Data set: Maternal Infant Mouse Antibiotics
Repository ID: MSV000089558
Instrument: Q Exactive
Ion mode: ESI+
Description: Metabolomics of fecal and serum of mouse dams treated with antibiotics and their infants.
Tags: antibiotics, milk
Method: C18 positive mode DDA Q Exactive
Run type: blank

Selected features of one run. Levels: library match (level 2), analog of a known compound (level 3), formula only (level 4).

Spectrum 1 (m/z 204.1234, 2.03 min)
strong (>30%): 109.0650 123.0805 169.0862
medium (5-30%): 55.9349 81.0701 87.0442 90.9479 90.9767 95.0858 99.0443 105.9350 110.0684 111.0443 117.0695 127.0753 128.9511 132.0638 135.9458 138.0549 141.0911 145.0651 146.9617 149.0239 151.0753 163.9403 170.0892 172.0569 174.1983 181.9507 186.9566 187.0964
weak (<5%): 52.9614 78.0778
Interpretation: Ion C9H18NO4+, likely [M+NH4]+ of C9H14O4; structure open.
Assigned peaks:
81.0701 C6H9+
87.0442 C4H7O2+
95.0858 C7H11+
99.0443 C5H7O2+
109.0650 C7H9O+ (C2H9NO3 lost)
111.0443 C6H7O2+ (C3H11NO2 lost)
123.0805 C8H11O+ (CH7NO3 lost)
127.0753 C7H11O2+ (C2H7NO2 lost)
141.0911 C8H13O2+ (CH5NO2 lost)
151.0753 C9H11O2+ (2 H2O + NH3 lost)
169.0862 C9H13O3+ (H2O + NH3 lost)
187.0964 C9H15O4+ (NH3 lost)

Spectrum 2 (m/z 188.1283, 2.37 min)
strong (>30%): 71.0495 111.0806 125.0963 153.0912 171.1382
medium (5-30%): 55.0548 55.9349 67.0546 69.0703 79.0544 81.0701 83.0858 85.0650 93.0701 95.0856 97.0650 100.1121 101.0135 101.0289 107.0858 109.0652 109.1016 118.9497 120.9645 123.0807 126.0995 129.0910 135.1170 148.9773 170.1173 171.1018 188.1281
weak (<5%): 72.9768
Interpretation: Ion C9H18NO3+, likely [M+NH4]+ of C9H14O3; structure open.
Assigned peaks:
55.0548 C4H7+
67.0546 C5H7+
69.0703 C5H9+
71.0495 C4H7O+
79.0544 C6H7+
81.0701 C6H9+
83.0858 C6H11+
85.0650 C5H9O+
93.0701 C7H9+ (C2H9NO3 lost)
95.0856 C7H11+ (C2H7NO3 lost)
97.0650 C6H9O+ (C3H9NO2 lost)
107.0858 C8H11+ (CH7NO3 lost)
109.0652 C7H9O+ (C2H9NO2 lost)
109.1016 C8H13+ (CH5NO3 lost)
111.0806 C7H11O+ (C2H7NO2 lost)
123.0807 C8H11O+ (CH7NO2 lost)
125.0963 C8H13O+ (CH5NO2 lost)
129.0910 C7H13O2+ (C2H5NO lost)
153.0912 C9H13O2+ (H2O + NH3 lost)
170.1173 C9H16NO2+ (H2O lost)
171.1018 C9H15O3+ (NH3 lost)
188.1281 C9H18NO3+ precursor

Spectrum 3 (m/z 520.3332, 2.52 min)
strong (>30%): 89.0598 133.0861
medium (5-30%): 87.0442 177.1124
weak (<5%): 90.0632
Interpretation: [M+NH4]+ of undecaethylene glycol (C22H46O12); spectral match. OCCOCCOCCOCCOCCOCCOCCOCCOCCOCCOCCO.
Assigned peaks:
87.0442 C4H7O2+
89.0598 C4H9O2+ (piece *CCOCCO)
133.0861 C6H13O3+ (piece *CCOCCOCCO)
177.1124 C8H17O4+ (piece *CCOCCOCCOCCO)

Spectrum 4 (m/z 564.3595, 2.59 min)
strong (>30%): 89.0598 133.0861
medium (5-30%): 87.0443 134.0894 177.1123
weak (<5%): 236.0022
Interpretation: [M+NH4]+ of C24H50O13: dodecaethylene glycol, OCCOCCOCCOCCOCCOCCOCCOCCOCCOCCOCCOCCO.
Candidates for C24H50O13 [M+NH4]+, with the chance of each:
dodecaethylene glycol, OCCOCCOCCOCCOCCOCCOCCOCCOCCOCCOCCOCCO (0.95)
other (0.05)
Assigned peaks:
87.0443 C4H7O2+
89.0598 C4H9O2+ (piece *CCOCCO)
133.0861 C6H13O3+ (piece *CCOCCOCCO)
177.1123 C8H17O4+ (piece *CCOCCOCCOCCO)

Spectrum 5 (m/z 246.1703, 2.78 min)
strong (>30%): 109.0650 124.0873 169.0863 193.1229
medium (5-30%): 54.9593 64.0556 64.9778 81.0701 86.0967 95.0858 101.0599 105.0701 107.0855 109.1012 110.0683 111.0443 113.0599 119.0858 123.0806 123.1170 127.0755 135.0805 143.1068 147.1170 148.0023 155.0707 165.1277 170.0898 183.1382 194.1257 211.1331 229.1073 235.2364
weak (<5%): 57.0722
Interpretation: Ion C12H24NO4+, likely [M+NH4]+ of C12H20O4; structure open.
Assigned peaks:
81.0701 C6H9+
95.0858 C7H11+
101.0599 C5H9O2+
105.0701 C8H9+
107.0855 C8H11+
109.0650 C7H9O+
109.1012 C8H13+
111.0443 C6H7O2+
113.0599 C6H9O2+
119.0858 C9H11+
123.0806 C8H11O+
123.1170 C9H15+
127.0755 C7H11O2+
135.0805 C9H11O+
143.1068 C8H15O2+
147.1170 C11H15+ (CH9NO4 lost)
165.1277 C11H17O+ (CH7NO3 lost)
169.0863 C9H13O3+ (C3H11NO lost)
183.1382 C11H19O2+ (CH5NO2 lost)
193.1229 C12H17O2+ (2 H2O + NH3 lost)
211.1331 C12H19O3+ (H2O + NH3 lost)

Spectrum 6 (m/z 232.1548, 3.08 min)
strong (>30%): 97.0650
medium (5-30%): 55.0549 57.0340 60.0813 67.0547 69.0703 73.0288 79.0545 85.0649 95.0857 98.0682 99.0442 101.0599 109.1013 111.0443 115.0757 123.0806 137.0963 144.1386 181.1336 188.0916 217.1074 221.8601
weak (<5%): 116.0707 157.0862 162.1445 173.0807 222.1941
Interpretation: Ion formula C11H22NO4+; adduct and structure open.
Assigned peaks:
55.0549 C4H7+
57.0340 C3H5O+
67.0547 C5H7+
69.0703 C5H9+
73.0288 C3H5O2+
79.0545 C6H7+
85.0649 C5H9O+
95.0857 C7H11+
97.0650 C6H9O+
99.0442 C5H7O2+
101.0599 C5H9O2+
109.1013 C8H13+
111.0443 C6H7O2+
115.0757 C6H11O2+
123.0806 C8H11O+
137.0963 C9H13O+ (C2H9NO3 lost)
157.0862 C8H13O3+ (C3H9NO lost)
173.0807 C8H13O4+ (C3H9N lost)
188.0916 C8H14NO4+ (C3H8 lost)

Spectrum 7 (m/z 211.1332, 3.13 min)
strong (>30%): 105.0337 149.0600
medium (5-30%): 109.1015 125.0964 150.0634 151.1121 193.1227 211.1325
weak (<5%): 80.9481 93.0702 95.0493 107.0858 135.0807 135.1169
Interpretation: Ion formula C12H19O3+; adduct and structure open.
Assigned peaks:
93.0702 C7H9+
95.0493 C6H7O+
105.0337 C7H5O+
107.0858 C8H11+
109.1015 C8H13+
125.0964 C8H13O+ (C4H6O2 lost)
135.0807 C9H11O+ (C3H8O2 lost)
135.1169 C10H15+ (C2H4O3 lost)
149.0600 C9H9O2+ (C3H10O lost)
151.1121 C10H15O+ (C2H4O2 lost)
193.1227 C12H17O2+ (H2O lost)
211.1325 C12H19O3+ precursor

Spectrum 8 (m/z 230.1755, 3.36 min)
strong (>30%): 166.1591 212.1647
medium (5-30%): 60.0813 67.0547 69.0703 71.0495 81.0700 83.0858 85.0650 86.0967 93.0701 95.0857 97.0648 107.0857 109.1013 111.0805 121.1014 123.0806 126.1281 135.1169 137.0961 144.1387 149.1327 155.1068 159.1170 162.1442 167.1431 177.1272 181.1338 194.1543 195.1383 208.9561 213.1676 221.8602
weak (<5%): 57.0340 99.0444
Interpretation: Ion formula C12H24NO3+; adduct and structure open.
Assigned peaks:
57.0340 C3H5O+
60.0813 C3H10N+
67.0547 C5H7+
69.0703 C5H9+
71.0495 C4H7O+
81.0700 C6H9+
83.0858 C6H11+
85.0650 C5H9O+
86.0967 C5H12N+
93.0701 C7H9+
95.0857 C7H11+
97.0648 C6H9O+
99.0444 C5H7O2+
107.0857 C8H11+
109.1013 C8H13+
111.0805 C7H11O+
121.1014 C9H13+
123.0806 C8H11O+
126.1281 C8H16N+
135.1169 C10H15+ (C2H9NO3 lost)
137.0961 C9H13O+ (C3H11NO2 lost)
144.1387 C8H18NO+ (C4H6O2 lost)
149.1327 C11H17+ (CH7NO3 lost)
155.1068 C9H15O2+ (C3H9NO lost)
159.1170 C12H15+ (H9NO3 lost)
166.1591 C11H20N+ (CH2O2 + H2O lost)
167.1431 C11H19O+ (CH5NO2 lost)
177.1272 C12H17O+ (2 H2O + NH3 lost)
194.1543 C12H20NO+ (2 H2O lost)
195.1383 C12H19O2+ (H2O + NH3 lost)
212.1647 C12H22NO2+ (H2O lost)

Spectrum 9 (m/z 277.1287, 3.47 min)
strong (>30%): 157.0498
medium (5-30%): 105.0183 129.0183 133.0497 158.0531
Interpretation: Level 2: Triethyl citrate | C12H20O7 | [M+H]+ | CCOC(=O)CC(O)(CC(=O)OCC)C(=O)OCC.
Assigned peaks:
105.0183 C3H5O4+
129.0183 C5H5O4+
133.0497 C5H9O4+
157.0498 C7H9O4+

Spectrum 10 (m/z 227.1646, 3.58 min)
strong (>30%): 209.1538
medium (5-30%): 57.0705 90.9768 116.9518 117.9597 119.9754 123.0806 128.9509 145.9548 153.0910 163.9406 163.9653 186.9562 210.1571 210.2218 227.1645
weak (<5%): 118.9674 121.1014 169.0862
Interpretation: Ion C13H23O3+, likely [M+H]+ of C13H22O3; structure open.
Assigned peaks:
57.0705 C4H9+
121.1014 C9H13+
123.0806 C8H11O+
153.0910 C9H13O2+ (C4H10O lost)
169.0862 C9H13O3+ (C4H10 lost)
209.1538 C13H21O2+ (H2O lost)
227.1645 C13H23O3+ precursor

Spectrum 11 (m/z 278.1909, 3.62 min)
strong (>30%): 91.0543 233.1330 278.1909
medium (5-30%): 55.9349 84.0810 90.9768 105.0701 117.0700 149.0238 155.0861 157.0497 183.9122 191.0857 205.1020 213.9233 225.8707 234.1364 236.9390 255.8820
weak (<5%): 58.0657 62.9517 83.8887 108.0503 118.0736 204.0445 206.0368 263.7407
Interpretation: Ion formula C20H24N+; adduct and structure open. Class: Dibenzocycloheptenes.
Assigned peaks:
58.0657 C3H8N+
84.0810 C5H10N+
91.0543 C7H7+
105.0701 C8H9+
117.0700 C9H9+
155.0861 C12H11+
191.0857 C15H11+ (C5H13N lost)
205.1020 C16H13+ (C4H11N lost)
233.1330 C18H17+ (C2H7N lost)
278.1909 C20H24N+ precursor

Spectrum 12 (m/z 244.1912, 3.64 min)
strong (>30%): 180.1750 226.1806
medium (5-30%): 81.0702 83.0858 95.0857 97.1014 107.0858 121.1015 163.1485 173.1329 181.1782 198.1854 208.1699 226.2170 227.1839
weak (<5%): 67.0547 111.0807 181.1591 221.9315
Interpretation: Ion C13H26NO3+, likely [M+H]+ of C13H25NO3; structure open.
Candidates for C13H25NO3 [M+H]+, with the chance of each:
13-amino-13-oxotridecanoic acid, NC(=O)CCCCCCCCCCCC(=O)O (in silico) (0.21)
other (0.79)
Assigned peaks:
67.0547 C5H7+
81.0702 C6H9+
83.0858 C6H11+
95.0857 C7H11+
97.1014 C7H13+
107.0858 C8H11+
111.0807 C7H11O+
121.1015 C9H13+
163.1485 C12H19+ (CH7NO3 lost)
173.1329 C13H17+ (H9NO3 lost)
180.1750 C12H22N+ (CH2O2 + H2O lost)
181.1591 C12H21O+ (CH5NO2 lost)
198.1854 C12H24NO+ (CH2O2 lost)
208.1699 C13H22NO+ (2 H2O lost)
226.1806 C13H24NO2+ (H2O lost)

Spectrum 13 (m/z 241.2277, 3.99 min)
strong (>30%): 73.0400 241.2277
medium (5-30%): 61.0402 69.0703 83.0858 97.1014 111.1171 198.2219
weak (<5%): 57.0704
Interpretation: Ion C14H29N2O+, likely [M+H]+ of C14H28N2O; structure open.
Candidates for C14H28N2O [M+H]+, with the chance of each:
4-undecylimidazolidin-2-one, CCCCCCCCCCCC1CNC(=O)N1 (0.08)
5,5-dipentyl-1,3-diazinan-2-one, CCCCCC1(CCCCC)CNC(=O)NC1 (0.07)
4,5,6-tri(propan-2-yl)-1,3-diazepan-2-one, CC(C)C1CNC(=O)NC(C(C)C)C1C(C)C (0.04)
CCCCCC1(CCCCC)CCNC(=O)N1 (in silico) (0.03)
other (0.78)
Assigned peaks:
57.0704 C4H9+
69.0703 C5H9+
73.0400 C2H5N2O+
83.0858 C6H11+
97.1014 C7H13+
111.1171 C8H15+
198.2219 C13H28N+ (HNCO lost)
241.2277 C14H29N2O+ precursor

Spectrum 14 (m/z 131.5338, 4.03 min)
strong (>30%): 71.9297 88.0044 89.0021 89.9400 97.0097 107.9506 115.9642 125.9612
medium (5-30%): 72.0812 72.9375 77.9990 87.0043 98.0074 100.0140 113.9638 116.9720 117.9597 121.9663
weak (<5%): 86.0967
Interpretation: Unassigned.

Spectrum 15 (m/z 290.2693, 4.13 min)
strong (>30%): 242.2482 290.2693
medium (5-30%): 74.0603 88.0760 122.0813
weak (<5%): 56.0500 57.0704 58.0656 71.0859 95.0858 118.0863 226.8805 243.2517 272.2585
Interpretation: Ion C16H36NO3+, likely [M+H]+ of C16H35NO3; structure open.
Candidates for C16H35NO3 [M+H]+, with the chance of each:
N,N-bis(2-hydroxyethyl)dodecan-1-amine oxide, CCCCCCCCCCCC[N+]([O-])(CCO)CCO (0.49)
other (0.51)
Assigned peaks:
56.0500 C3H6N+
57.0704 C4H9+
58.0656 C3H8N+
71.0859 C5H11+
74.0603 C3H8NO+
88.0760 C4H10NO+
95.0858 C7H11+
118.0863 C5H12NO2+
122.0813 C4H12NO3+
242.2482 C15H32NO+ (CH4O2 lost)
272.2585 C16H34NO2+ (H2O lost)
290.2693 C16H36NO3+ precursor

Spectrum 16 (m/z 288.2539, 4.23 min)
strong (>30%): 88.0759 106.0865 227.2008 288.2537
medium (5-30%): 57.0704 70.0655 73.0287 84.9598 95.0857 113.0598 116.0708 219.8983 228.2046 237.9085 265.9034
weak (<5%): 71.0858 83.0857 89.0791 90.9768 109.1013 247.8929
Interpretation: [M+H]+ of C16H33NO3. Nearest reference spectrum Lauryl diethanolamide, CCCCCCCCCCCC(=O)N(CCO)CCO; the fit is partial, so an isomer is as likely. Branching and double-bond position are not determined by this spectrum.
Assigned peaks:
57.0704 C4H9+
70.0655 C4H8N+
71.0858 C5H11+
73.0287 C3H5O2+
83.0857 C6H11+
88.0759 C4H10NO+
95.0857 C7H11+
106.0865 C4H12NO2+
109.1013 C8H13+
227.2008 C14H27O2+ (C2H7NO lost)
288.2537 C16H34NO3+ precursor

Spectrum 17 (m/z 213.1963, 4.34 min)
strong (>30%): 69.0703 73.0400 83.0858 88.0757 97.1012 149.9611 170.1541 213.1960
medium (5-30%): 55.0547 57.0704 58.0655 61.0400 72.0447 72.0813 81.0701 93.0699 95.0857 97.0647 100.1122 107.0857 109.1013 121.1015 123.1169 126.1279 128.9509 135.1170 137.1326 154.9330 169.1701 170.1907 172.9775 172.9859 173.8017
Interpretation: Ion C12H25N2O+, likely [M+H]+ of C12H24N2O; structure open.
Assigned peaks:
55.0547 C4H7+
57.0704 C4H9+
58.0655 C3H8N+
69.0703 C5H9+
72.0447 C3H6NO+
72.0813 C4H10N+
73.0400 C2H5N2O+
81.0701 C6H9+
83.0858 C6H11+
88.0757 C4H10NO+
93.0699 C7H9+
95.0857 C7H11+
97.0647 C6H9O+
97.1012 C7H13+
100.1122 C6H14N+
107.0857 C8H11+
109.1013 C8H13+
121.1015 C9H13+ (C3H12N2O lost)
123.1169 C9H15+ (C3H10N2O lost)
126.1279 C8H16N+ (C4H9NO lost)
135.1170 C10H15+ (C2H10N2O lost)
137.1326 C10H17+ (C2H8N2O lost)
169.1701 C10H21N2+ (C2H4O lost)
170.1541 C10H20NO+ (C2H5N lost)
170.1907 C11H24N+ (HNCO lost)
213.1960 C12H25N2O+ precursor

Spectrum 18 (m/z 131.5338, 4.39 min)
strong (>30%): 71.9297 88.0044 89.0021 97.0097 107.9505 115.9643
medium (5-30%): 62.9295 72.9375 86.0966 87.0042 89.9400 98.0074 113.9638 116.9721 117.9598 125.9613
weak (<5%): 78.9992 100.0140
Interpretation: Unassigned.
